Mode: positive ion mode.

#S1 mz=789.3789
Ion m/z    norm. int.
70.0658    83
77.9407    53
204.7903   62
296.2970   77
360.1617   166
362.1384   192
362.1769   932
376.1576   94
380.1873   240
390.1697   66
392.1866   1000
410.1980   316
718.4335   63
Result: No confident match or formula. RT = 2.0 min

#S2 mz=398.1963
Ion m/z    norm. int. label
54.9582    38
56.9506    34
70.0655    180        C4H8N+
86.0606    63         C4H8NO+
98.0600    220        C5H8NO+
165.0543   1000       C9H9O3+
190.1157   36
232.1322   59         C14H18NO2+
248.1280   128        C14H18NO3+
352.1912   62         C22H26NO3+ loss of CH2O2
380.1827   156        C23H26NO4+ loss of H2O
398.1958   150        C23H28NO5+ precursor
Result: Best ion formula, uncertain: C23H28NO5+. (p = 0.74). RT = 1.9 min.
Structure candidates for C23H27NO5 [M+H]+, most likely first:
  12% COc1cccc(C(=O)OCC(=O)N2CCC(Cc3ccccc3)CC2)c1OC
  4% COc1ccc(C(=O)N2CCc3c(c4c(c(OC)c3OC)CCC4)C2)cc1OC
  84% something else

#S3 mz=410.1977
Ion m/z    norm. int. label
70.0660    40
334.1430   38
348.1615   22
360.1241   26
360.1617   23
362.1398   317        C22H20NO4+ loss of C2H8O
374.1401   35
376.1555   115        C23H22NO4+ loss of CH6O
377.1635   64
390.1700   59
392.1869   1000       C24H26NO4+ loss of H2O
410.2029   41
Result: Ion formula C24H28NO5+; adduct and structure open. Likely class: Phenanthrenes and derivatives. (p = 0.98). RT = 2.0 min

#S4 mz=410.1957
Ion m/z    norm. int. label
70.0657    48         C4H8N+
79.0962    20
334.1438   45         C21H20NO3+ loss of C3H8O2
348.1604   24
360.1618   48         C23H22NO3+ loss of CH6O2
362.1379   220        C22H20NO4+ loss of C2H8O
374.1348   33
376.1557   110        C23H22NO4+ loss of CH6O
377.1609   65
390.1706   42
392.1859   1000       C24H26NO4+ loss of H2O
410.2003   38         C24H28NO5+ precursor
Result: Ion C24H28NO5+, likely [M+H]+ of C24H27NO5; structure open. Likely class: Phenanthrenes and derivatives. (p = 0.98). RT = 2.0 min.
Structure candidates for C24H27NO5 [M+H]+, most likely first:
  18% Tylophorinicine, COc1cc2c3c(c4cc(OC)c(OC)cc4c2cc1OC)C(O)C1CCCN1C3
  82% something else

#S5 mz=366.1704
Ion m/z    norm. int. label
70.0655    54         C4H8N+
150.9508   25
196.9557   29
226.8934   29
264.8721   40
282.8833   40
324.8761   29
331.1198   71
332.1272   32
333.1355   189
342.8864   23
346.1431   172
348.1588   1000       C22H22NO3+ loss of H2O
366.1711   75         C22H24NO4+ precursor
Result: Best ion formula, uncertain: C22H24NO4+. (p = 0.74). RT = 1.7 min

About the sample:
Mass spectrometer: LTQ Orbitrap
Preparation in this study: Pure compounds analysed on an LTQ Orbitrap in positive ionisation mode.
Method: LTQ Orbitrap, positive mode
Material: pure plant-derived natural compound
Run type: standard
Title: MSMS-Chooser-[PF021361-STds]
MassIVE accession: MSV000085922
